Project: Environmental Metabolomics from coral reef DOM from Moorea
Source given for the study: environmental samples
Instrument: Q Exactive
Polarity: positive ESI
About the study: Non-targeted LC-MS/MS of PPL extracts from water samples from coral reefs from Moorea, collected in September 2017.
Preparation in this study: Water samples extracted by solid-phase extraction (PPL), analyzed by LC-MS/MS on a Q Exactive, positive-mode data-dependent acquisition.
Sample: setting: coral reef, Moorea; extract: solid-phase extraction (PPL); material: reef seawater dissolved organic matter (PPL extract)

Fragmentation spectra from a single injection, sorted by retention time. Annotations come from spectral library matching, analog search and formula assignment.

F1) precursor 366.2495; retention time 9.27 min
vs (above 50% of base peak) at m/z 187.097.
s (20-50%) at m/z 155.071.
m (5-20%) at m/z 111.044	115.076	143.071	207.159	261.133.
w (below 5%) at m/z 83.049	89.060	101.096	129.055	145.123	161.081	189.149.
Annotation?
Ion C17H36NO7+, likely [M+NH4]+ of C17H32O7; structure open. Estimated probability 0.99.
Chance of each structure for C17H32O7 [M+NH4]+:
  0.15 CCCCOCCOCCOCCOC(=O)CCCCC(=O)OC (in silico)
  0.85 not listed
Fragment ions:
  207.159 C10H23O4+ (loss of C7H13NO3)
  187.097 C9H15O4+ (loss of C8H21NO3)
  155.071 C8H11O3+
  143.071 C7H11O3+
  115.076 C6H11O2+
  111.044 C6H7O2+
  89.060 C4H9O2+

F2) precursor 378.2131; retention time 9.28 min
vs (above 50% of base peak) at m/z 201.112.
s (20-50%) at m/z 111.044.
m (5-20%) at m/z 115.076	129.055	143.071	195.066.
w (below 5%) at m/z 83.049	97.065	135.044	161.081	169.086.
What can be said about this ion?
Ion C17H32NO8+, likely [M+NH4]+ of C17H28O8; structure open. Estimated probability 0.99.
Fragment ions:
  201.112 C10H17O4+ (loss of C7H15NO4)
  195.066 C10H11O4+ (loss of C7H21NO4)
  161.081 C7H13O4+
  143.071 C7H11O3+
  135.044 C8H7O2+
  129.055 C6H9O3+
  115.076 C6H11O2+
  111.044 C6H7O2+

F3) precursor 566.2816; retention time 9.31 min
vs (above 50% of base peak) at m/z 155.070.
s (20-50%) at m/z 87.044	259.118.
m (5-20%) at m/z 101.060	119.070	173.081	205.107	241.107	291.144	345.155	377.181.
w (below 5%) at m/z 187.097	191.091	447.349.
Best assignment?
Ion C25H44NO13+, likely [M+NH4]+ of C25H40O13; structure open. Class: Carboxylic acids and derivatives. Estimated probability 0.99.
Chance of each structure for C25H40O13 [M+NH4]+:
  0.16 COC(=O)CC(C)OC(=O)CC(C)OC(=O)CC(C)OC(=O)CC(C)OC(=O)CC(C)OC(=O)CC(C)O (in silico)
  0.84 not listed
Fragment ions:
  377.181 C17H29O9+ (loss of C8H15NO4)
  345.155 C16H25O8+
  291.144 C13H23O7+
  259.118 C12H19O6+
  241.107 C12H17O5+
  205.107 C9H17O5+
  187.097 C9H15O4+
  173.081 C8H13O4+
  155.070 C8H11O3+
  119.070 C5H11O3+
  101.060 C5H9O2+
  87.044 C4H7O2+

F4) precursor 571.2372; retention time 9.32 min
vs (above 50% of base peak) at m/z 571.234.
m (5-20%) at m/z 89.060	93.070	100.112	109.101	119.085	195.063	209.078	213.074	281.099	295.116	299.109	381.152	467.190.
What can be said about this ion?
Ion C25H40NaO13+, likely [M+Na]+ of C25H40O13; structure open. Class: Carboxylic acids and derivatives. Estimated probability 0.97.
Chance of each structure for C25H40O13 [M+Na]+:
  0.07 CCC(O)C(=O)OC(CC)C(=O)OC(CC)C(=O)OC(CC)C(=O)OC(CC)C(=O)OC(CC)C(=O)OC
  0.06 COC(=O)CC(C)OC(=O)CC(C)OC(=O)CC(C)OC(=O)CC(C)OC(=O)CC(C)OC(=O)CC(C)O (in silico)
  0.87 not listed
Fragment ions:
  571.234 C25H40NaO13+ (precursor)
  467.190 C21H32NaO10+ (loss of C4H8O3)
  381.152 C17H26NaO8+ (loss of C8H14O5)
  295.116 C13H20NaO6+
  281.099 C12H18NaO6+
  213.074 C8H14NaO5+
  209.078 C9H14NaO4+
  195.063 C8H12NaO4+
  119.085 C9H11+
  109.101 C8H13+
  93.070 C7H9+
  89.060 C4H9O2+

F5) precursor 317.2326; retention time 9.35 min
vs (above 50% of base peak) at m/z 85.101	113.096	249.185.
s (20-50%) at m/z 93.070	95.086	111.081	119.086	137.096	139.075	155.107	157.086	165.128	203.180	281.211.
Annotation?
Ion C17H33O5+, likely [M+H]+ of C17H32O5; structure open. Estimated probability 0.97.
Fragment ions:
  281.211 C17H29O3+ (loss of 2 H2O)
  249.185 C16H25O2+ (loss of CH8O3)
  203.180 C15H23+ (loss of C2H10O5)
  165.128 C11H17O+ (loss of C6H16O4)
  157.086 C8H13O3+ (loss of C9H20O2)
  155.107 C9H15O2+ (loss of C8H18O3)
  139.075 C8H11O2+ (loss of C9H22O3)
  137.096 C9H13O+ (loss of C8H20O4)
  119.086 C9H11+ (loss of C8H22O5)
  113.096 C7H13O+
  111.081 C7H11O+
  95.086 C7H11+
  93.070 C7H9+
  85.101 C6H13+

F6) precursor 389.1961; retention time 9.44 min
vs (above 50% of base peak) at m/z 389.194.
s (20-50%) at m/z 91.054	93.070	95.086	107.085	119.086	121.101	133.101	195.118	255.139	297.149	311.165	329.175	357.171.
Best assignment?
No annotation.

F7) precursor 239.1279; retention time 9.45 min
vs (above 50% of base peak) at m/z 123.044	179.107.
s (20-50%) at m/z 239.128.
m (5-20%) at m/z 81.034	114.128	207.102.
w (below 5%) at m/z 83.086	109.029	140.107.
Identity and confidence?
Ion C13H19O4+, likely [M+H]+ of C13H18O4; structure open. Estimated probability 0.96.
Fragment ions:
  239.128 C13H19O4+ (precursor)
  207.102 C12H15O3+ (loss of CH4O)
  179.107 C11H15O2+ (loss of C2H4O2)
  123.044 C7H7O2+ (loss of C6H12O2)
  81.034 C5H5O+ (loss of C8H14O3)

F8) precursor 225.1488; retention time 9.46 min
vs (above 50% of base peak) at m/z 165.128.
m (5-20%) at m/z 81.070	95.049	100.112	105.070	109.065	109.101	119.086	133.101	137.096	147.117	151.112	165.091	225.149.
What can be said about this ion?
The ion is C13H21O3+. Estimated probability 1.00.
Fragment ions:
  225.149 C13H21O3+ (precursor)
  165.128 C11H17O+ (loss of C2H4O2)
  165.091 C10H13O2+ (loss of C3H8O)
  151.112 C10H15O+ (loss of C3H6O2)
  147.117 C11H15+ (loss of C2H6O3)
  137.096 C9H13O+ (loss of C4H8O2)
  133.101 C10H13+ (loss of C3H8O3)
  119.086 C9H11+ (loss of C4H10O3)
  109.101 C8H13+ (loss of C5H8O3)
  109.065 C7H9O+ (loss of C6H12O2)
  105.070 C8H9+ (loss of C5H12O3)
  95.049 C6H7O+ (loss of C7H14O2)
  81.070 C6H9+ (loss of C7H12O3)

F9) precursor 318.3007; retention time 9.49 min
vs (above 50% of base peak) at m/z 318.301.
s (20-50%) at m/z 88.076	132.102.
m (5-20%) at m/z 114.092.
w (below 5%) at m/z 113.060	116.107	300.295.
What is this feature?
Ion C18H40NO3+, likely [M+H]+ of C18H39NO3; structure open. Class: Organooxygen compounds. Estimated probability 0.95.
Fragment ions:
  318.301 C18H40NO3+ (precursor)
  132.102 C6H14NO2+ (loss of C12H26O)
  114.092 C6H12NO+
  88.076 C4H10NO+

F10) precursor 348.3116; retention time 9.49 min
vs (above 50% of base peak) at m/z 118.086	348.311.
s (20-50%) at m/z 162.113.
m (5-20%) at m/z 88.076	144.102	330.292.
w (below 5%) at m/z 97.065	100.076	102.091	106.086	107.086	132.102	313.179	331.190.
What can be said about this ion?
Ion C19H42NO4+, likely [M+H]+ of C19H41NO4; structure open. Class: Organooxygen compounds. Estimated probability 0.96.
Chance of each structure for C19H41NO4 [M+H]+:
  0.47 1-[bis(2-hydroxyethyl)amino]-3-dodecoxypropan-2-ol, CCCCCCCCCCCCOCC(O)CN(CCO)CCO
  0.53 not listed
Fragment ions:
  348.311 C19H42NO4+ (precursor)
  162.113 C7H16NO3+ (loss of C12H26O)
  144.102 C7H14NO2+
  118.086 C5H12NO2+
  106.086 C4H12NO2+
  88.076 C4H10NO+

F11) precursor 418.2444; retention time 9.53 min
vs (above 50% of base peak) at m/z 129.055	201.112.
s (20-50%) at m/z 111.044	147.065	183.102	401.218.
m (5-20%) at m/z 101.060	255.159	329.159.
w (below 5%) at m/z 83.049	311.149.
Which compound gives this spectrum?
The ion is C20H36NO8+. Estimated probability 1.00.
Fragment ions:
  401.218 C20H33O8+ (loss of NH3)
  329.159 C16H25O7+ (loss of C4H11NO)
  255.159 C14H23O4+ (loss of C6H13NO4)
  201.112 C10H17O4+
  183.102 C10H15O3+
  147.065 C6H11O4+
  129.055 C6H9O3+
  111.044 C6H7O2+
  101.060 C5H9O2+

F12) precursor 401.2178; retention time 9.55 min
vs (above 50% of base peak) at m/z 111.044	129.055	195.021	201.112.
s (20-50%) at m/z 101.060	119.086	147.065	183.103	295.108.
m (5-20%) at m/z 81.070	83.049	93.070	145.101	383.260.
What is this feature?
The ion is C20H33O8+. Estimated probability 0.99.
Fragment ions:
  201.112 C10H17O4+
  183.103 C10H15O3+
  147.065 C6H11O4+
  145.101 C11H13+
  129.055 C6H9O3+
  119.086 C9H11+
  111.044 C6H7O2+
  101.060 C5H9O2+
  93.070 C7H9+
  83.049 C5H7O+
  81.070 C6H9+

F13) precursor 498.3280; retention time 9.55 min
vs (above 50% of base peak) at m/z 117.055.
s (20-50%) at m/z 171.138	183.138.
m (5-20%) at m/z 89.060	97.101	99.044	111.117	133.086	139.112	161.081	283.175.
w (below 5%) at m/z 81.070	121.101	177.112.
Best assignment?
Ion C23H48NO10+, likely [M+NH4]+ of C23H44O10; structure open. Estimated probability 0.99.
Fragment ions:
  283.175 C12H27O7+
  183.138 C11H19O2+
  171.138 C10H19O2+
  161.081 C7H13O4+
  139.112 C9H15O+
  133.086 C6H13O3+
  121.101 C9H13+
  117.055 C5H9O3+
  111.117 C8H15+
  99.044 C5H7O2+
  97.101 C7H13+
  89.060 C4H9O2+
  81.070 C6H9+

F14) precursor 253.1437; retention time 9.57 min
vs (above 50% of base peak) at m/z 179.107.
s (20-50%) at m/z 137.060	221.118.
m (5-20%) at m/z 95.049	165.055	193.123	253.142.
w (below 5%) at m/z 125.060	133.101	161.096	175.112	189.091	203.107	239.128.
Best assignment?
Ion C14H21O4+, likely [M+H]+ of C14H20O4; structure open. Estimated probability 0.90.
Fragment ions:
  253.142 C14H21O4+ (precursor)
  221.118 C13H17O3+ (loss of CH4O)
  193.123 C12H17O2+ (loss of C2H4O2)
  179.107 C11H15O2+ (loss of C3H6O2)
  165.055 C9H9O3+ (loss of C5H12O)
  137.060 C8H9O2+ (loss of C6H12O2)
  95.049 C6H7O+ (loss of C8H14O3)

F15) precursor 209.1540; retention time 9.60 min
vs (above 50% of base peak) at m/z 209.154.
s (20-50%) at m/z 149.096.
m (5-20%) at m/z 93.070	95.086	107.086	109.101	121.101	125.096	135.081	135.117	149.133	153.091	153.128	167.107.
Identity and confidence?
The ion is C13H21O2+. Estimated probability 1.00.
Fragment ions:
  209.154 C13H21O2+ (precursor)
  167.107 C10H15O2+ (loss of C3H6)
  153.128 C10H17O+ (loss of C3H4O)
  153.091 C9H13O2+ (loss of C4H8)
  149.133 C11H17+ (loss of C2H4O2)
  149.096 C10H13O+ (loss of C3H8O)
  135.117 C10H15+ (loss of C3H6O2)
  135.081 C9H11O+ (loss of C4H10O)
  125.096 C8H13O+ (loss of C5H8O)
  121.101 C9H13+ (loss of C4H8O2)
  109.101 C8H13+ (loss of C5H8O2)
  107.086 C8H11+ (loss of C5H10O2)
  95.086 C7H11+ (loss of C6H10O2)
  93.070 C7H9+ (loss of C6H12O2)

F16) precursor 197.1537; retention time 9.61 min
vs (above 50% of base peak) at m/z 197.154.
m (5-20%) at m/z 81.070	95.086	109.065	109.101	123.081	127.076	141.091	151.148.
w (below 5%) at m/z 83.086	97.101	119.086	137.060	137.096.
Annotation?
The ion is C12H21O2+. Estimated probability 1.00.
Fragment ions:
  197.154 C12H21O2+ (precursor)
  151.148 C11H19+ (loss of CH2O2)
  141.091 C8H13O2+ (loss of C4H8)
  137.096 C9H13O+ (loss of C3H8O)
  127.076 C7H11O2+ (loss of C5H10)
  123.081 C8H11O+ (loss of C4H10O)
  119.086 C9H11+ (loss of C3H10O2)
  109.101 C8H13+ (loss of C4H8O2)
  109.065 C7H9O+ (loss of C5H12O)
  97.101 C7H13+ (loss of C5H8O2)
  95.086 C7H11+ (loss of C5H10O2)
  83.086 C6H11+ (loss of C6H10O2)
  81.070 C6H9+ (loss of C6H12O2)

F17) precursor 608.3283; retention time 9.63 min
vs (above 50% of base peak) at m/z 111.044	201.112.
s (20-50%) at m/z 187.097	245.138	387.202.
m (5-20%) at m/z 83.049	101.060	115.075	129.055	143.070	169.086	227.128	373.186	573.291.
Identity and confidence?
Ion C28H50NO13+, likely [M+NH4]+ of C28H46O13; structure open. Estimated probability 0.99.
Fragment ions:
  573.291 C28H45O12+ (loss of H2O + NH3)
  387.202 C19H31O8+
  373.186 C18H29O8+
  245.138 C12H21O5+
  227.128 C12H19O4+
  201.112 C10H17O4+
  187.097 C9H15O4+
  169.086 C9H13O3+
  143.070 C7H11O3+
  129.055 C6H9O3+
  115.075 C6H11O2+
  111.044 C6H7O2+
  101.060 C5H9O2+
  83.049 C5H7O+

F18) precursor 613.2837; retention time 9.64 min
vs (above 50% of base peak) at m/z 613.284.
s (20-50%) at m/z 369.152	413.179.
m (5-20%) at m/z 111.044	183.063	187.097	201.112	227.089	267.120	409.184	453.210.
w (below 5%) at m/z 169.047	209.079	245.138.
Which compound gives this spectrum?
Ion C28H46NaO13+, likely [M+Na]+ of C28H46O13; structure open. Estimated probability 0.96.
Fragment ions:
  613.284 C28H46NaO13+ (precursor)
  453.210 C21H34NaO9+ (loss of C7H12O4)
  413.179 C18H30NaO9+
  409.184 C19H30NaO8+
  369.152 C16H26NaO8+
  267.120 C12H20NaO5+
  245.138 C12H21O5+
  227.089 C9H16NaO5+
  209.079 C9H14NaO4+
  201.112 C10H17O4+
  187.097 C9H15O4+
  183.063 C7H12NaO4+
  169.047 C6H10NaO4+
  111.044 C6H7O2+

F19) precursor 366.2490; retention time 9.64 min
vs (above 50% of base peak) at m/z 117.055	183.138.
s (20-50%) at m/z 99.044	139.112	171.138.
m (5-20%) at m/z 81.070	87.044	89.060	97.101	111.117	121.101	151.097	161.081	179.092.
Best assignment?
Ion C17H36NO7+, likely [M+NH4]+ of C17H32O7; structure open. Class: Carboxylic acids and derivatives. Estimated probability 0.98.
Fragment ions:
  183.138 C11H19O2+ (loss of C6H17NO5)
  179.092 C7H15O5+ (loss of C10H21NO2)
  171.138 C10H19O2+ (loss of C7H17NO5)
  161.081 C7H13O4+
  151.097 C6H15O4+
  139.112 C9H15O+
  121.101 C9H13+
  117.055 C5H9O3+
  111.117 C8H15+
  99.044 C5H7O2+
  97.101 C7H13+
  89.060 C4H9O2+
  87.044 C4H7O2+
  81.070 C6H9+

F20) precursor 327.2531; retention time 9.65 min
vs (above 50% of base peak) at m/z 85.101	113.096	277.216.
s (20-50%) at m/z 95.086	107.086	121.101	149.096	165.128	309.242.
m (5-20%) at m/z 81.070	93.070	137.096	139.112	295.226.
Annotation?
Ion C19H35O4+, likely [M+H]+ of C19H34O4; structure open. Estimated probability 0.93.
Fragment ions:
  309.242 C19H33O3+ (loss of H2O)
  295.226 C18H31O3+ (loss of CH4O)
  277.216 C18H29O2+ (loss of CH6O2)
  165.128 C11H17O+ (loss of C8H18O3)
  149.096 C10H13O+ (loss of C9H22O3)
  139.112 C9H15O+ (loss of C10H20O3)
  137.096 C9H13O+ (loss of C10H22O3)
  121.101 C9H13+
  113.096 C7H13O+
  107.086 C8H11+
  95.086 C7H11+
  93.070 C7H9+
  85.101 C6H13+
  81.070 C6H9+

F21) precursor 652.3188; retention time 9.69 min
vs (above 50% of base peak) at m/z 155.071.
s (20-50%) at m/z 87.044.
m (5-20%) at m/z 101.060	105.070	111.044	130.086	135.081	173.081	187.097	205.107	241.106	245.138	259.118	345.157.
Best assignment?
Ion C29H50NO15+, likely [M+NH4]+ of C29H46O15; structure open. Class: Carboxylic acids and derivatives. Estimated probability 0.93.
Fragment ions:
  345.157 C19H23NO5+•
  259.118 C12H19O6+
  245.138 C12H21O5+
  205.107 C9H17O5+
  187.097 C9H15O4+
  173.081 C8H13O4+
  155.071 C8H11O3+
  135.081 C9H11O+
  111.044 C6H7O2+
  105.070 C8H9+
  101.060 C5H9O2+
  87.044 C4H7O2+

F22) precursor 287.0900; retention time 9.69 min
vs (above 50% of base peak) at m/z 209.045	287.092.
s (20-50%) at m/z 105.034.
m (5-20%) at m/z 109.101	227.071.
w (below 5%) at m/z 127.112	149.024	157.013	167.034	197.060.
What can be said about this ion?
No confident match or formula.

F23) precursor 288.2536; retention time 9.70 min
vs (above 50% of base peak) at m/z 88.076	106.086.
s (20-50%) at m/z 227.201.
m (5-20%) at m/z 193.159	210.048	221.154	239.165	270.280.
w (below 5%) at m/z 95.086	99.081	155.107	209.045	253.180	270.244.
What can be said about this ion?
Tentative: Lauryl diethanolamide (C16H33NO3, [M+H]+), C(CCCCCCC)CCCC(=O)N(CCO)CCO, or a close isomer. Branching and double-bond position are not determined by this spectrum.
Fragment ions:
  270.244 C16H32NO2+ (loss of H2O)
  227.201 C14H27O2+ (loss of C2H7NO)
  106.086 C4H12NO2+ (loss of C12H22O)
  95.086 C7H11+ (loss of C9H23NO3)
  88.076 C4H10NO+

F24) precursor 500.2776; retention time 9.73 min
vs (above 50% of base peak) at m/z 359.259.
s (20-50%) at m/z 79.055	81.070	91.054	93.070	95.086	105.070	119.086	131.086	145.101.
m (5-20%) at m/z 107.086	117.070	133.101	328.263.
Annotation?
[M+H]+ of LPE 20:5, C25H42NO7P (rule-based lipid annotation).
Fragment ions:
  359.259 C23H35O3+ (loss of C2H8NO4P)
  328.263 C22H34NO+ (loss of C3H9O6P)
  145.101 C11H13+
  133.101 C10H13+
  131.086 C10H11+
  119.086 C9H11+
  117.070 C9H9+
  107.086 C8H11+
  105.070 C8H9+
  95.086 C7H11+
  93.070 C7H9+
  91.054 C7H7+
  81.070 C6H9+
  79.055 C6H7+

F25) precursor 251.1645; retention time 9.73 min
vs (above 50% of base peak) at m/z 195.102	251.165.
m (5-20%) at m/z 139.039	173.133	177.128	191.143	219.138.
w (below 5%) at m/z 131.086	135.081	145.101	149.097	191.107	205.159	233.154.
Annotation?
The ion is C15H23O3+. Estimated probability 1.00.
Fragment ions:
  251.165 C15H23O3+ (precursor)
  233.154 C15H21O2+ (loss of H2O)
  219.138 C14H19O2+ (loss of CH4O)
  205.159 C14H21O+ (loss of CH2O2)
  195.102 C11H15O3+ (loss of C4H8)
  191.143 C13H19O+ (loss of C2H4O2)
  191.107 C12H15O2+ (loss of C3H8O)
  177.128 C12H17O+ (loss of C3H6O2)
  173.133 C13H17+ (loss of C2H6O3)
  149.097 C10H13O+ (loss of C5H10O2)
  145.101 C11H13+ (loss of C4H10O3)
  139.039 C7H7O3+ (loss of C8H16)
  135.081 C9H11O+ (loss of C6H12O2)
  131.086 C10H11+ (loss of C5H12O3)

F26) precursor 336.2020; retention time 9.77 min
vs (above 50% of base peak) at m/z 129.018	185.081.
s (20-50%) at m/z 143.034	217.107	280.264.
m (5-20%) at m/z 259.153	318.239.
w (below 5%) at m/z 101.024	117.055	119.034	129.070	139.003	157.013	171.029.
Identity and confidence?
Ion C15H30NO7+, likely [M+NH4]+ of C15H26O7; structure open. Class: Carboxylic acids and derivatives. Estimated probability 0.99.
Chance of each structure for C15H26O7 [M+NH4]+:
  0.08 CCCCOC(=O)CC(O)(CC(=O)OCCCC)C(=O)OC (in silico)
  0.04 CCCCOC(=O)CC(O)(CC(=O)OC)C(=O)OCCCC (in silico)
  0.88 not listed
Fragment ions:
  217.107 C10H17O5+ (loss of C5H13NO2)
  157.013 C6H5O5+ (loss of C9H25NO2)
  143.034 C6H7O4+ (loss of C9H23NO3)
  129.018 C5H5O4+
  117.055 C5H9O3+
  101.024 C4H5O3+

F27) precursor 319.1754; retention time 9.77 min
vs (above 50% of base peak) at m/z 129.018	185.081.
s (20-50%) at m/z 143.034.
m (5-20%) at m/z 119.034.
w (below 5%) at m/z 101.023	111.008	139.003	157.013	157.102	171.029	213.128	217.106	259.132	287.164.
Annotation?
Ion C15H27O7+, likely [M+H]+ of C15H26O7; structure open. Class: Carboxylic acids and derivatives. Estimated probability 0.97.
Chance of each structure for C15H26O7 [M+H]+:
  0.12 CCCCOC(=O)CC(O)(CC(=O)OCCCC)C(=O)OC (in silico)
  0.07 CCCCOC(=O)CC(O)(CC(=O)OC)C(=O)OCCCC (in silico)
  0.03 CCCCOC(CC(=O)OC)(CC(=O)OCCC)C(=O)OC
  0.78 not listed
Fragment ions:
  185.081 C9H13O4+ (loss of C6H14O3)
  157.013 C6H5O5+ (loss of C9H22O2)
  143.034 C6H7O4+ (loss of C9H20O3)
  129.018 C5H5O4+ (loss of C10H22O3)
  119.034 C4H7O4+
  101.023 C4H5O3+

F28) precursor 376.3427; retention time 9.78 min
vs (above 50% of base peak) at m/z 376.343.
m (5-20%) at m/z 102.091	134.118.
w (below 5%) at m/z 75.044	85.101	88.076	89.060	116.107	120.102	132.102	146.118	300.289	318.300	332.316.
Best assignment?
The ion is C21H46NO4+. Estimated probability 1.00.
Fragment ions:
  376.343 C21H46NO4+ (precursor)
  332.316 C19H42NO3+ (loss of C2H4O)
  318.300 C18H40NO3+ (loss of C3H6O)
  146.118 C7H16NO2+
  134.118 C6H16NO2+
  132.102 C6H14NO2+
  120.102 C5H14NO2+
  116.107 C6H14NO+
  102.091 C5H12NO+
  88.076 C4H10NO+
  85.101 C6H13+
  75.044 C3H7O2+

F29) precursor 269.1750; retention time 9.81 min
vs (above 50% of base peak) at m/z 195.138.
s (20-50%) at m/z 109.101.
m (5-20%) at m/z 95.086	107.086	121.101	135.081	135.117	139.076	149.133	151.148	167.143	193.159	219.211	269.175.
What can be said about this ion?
Ion C15H25O4+, likely [M+H]+ of C15H24O4; structure open. Estimated probability 0.91.
Fragment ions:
  269.175 C15H25O4+ (precursor)
  195.138 C12H19O2+ (loss of C3H6O2)
  193.159 C13H21O+ (loss of C2H4O3)
  167.143 C11H19O+ (loss of C4H6O3)
  151.148 C11H19+ (loss of C4H6O4)
  149.133 C11H17+ (loss of C4H8O4)
  139.076 C8H11O2+ (loss of C7H14O2)
  135.117 C10H15+ (loss of C5H10O4)
  135.081 C9H11O+ (loss of C6H14O3)
  121.101 C9H13+ (loss of C6H12O4)
  109.101 C8H13+ (loss of C7H12O4)
  107.086 C8H11+ (loss of C7H14O4)
  95.086 C7H11+ (loss of C8H14O4)

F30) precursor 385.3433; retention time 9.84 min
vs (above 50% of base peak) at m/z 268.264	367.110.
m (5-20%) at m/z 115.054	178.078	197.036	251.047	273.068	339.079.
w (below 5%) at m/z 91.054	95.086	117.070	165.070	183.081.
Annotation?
Unassigned.

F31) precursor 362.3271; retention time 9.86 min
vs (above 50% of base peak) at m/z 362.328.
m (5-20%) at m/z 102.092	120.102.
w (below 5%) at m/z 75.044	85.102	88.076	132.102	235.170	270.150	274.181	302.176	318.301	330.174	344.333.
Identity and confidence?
Ion C20H44NO4+, likely [M]+ of C20H44NO4; structure open. Class: Organonitrogen compounds. Estimated probability 0.95.
Fragment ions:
  362.328 C20H44NO4+ (precursor)
  318.301 C18H40NO3+ (loss of C2H4O)
  132.102 C6H14NO2+
  120.102 C5H14NO2+
  102.092 C5H12NO+
  88.076 C4H10NO+
  85.102 C6H13+
  75.044 C3H7O2+

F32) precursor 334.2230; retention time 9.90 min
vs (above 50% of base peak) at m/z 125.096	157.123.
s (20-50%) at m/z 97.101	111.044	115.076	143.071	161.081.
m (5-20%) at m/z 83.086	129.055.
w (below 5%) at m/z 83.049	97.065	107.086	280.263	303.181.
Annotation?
Ion C16H32NO6+, likely [M+NH4]+ of C16H28O6; structure open. Class: Fatty Acyls. Estimated probability 0.98.
Fragment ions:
  161.081 C7H13O4+ (loss of C9H19NO2)
  157.123 C9H17O2+ (loss of C7H15NO4)
  143.071 C7H11O3+ (loss of C9H21NO3)
  129.055 C6H9O3+
  125.096 C8H13O+
  115.076 C6H11O2+
  111.044 C6H7O2+
  107.086 C8H11+
  97.101 C7H13+
  83.086 C6H11+
  83.049 C5H7O+

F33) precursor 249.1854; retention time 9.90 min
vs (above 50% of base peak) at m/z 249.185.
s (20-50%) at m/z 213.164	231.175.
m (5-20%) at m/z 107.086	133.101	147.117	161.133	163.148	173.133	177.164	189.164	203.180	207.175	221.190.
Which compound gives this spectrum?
The ion is C16H25O2+. Estimated probability 1.00.
Fragment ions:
  249.185 C16H25O2+ (precursor)
  231.175 C16H23O+ (loss of H2O)
  221.190 C15H25O+ (loss of CO)
  213.164 C16H21+ (loss of 2 H2O)
  207.175 C14H23O+ (loss of C2H2O)
  203.180 C15H23+ (loss of CH2O2)
  189.164 C14H21+ (loss of C2H4O2)
  177.164 C13H21+ (loss of C3H4O2)
  173.133 C13H17+ (loss of C3H8O2)
  163.148 C12H19+ (loss of C4H6O2)
  161.133 C12H17+ (loss of C4H8O2)
  147.117 C11H15+ (loss of C5H10O2)
  133.101 C10H13+ (loss of C6H12O2)
  107.086 C8H11+ (loss of C8H14O2)
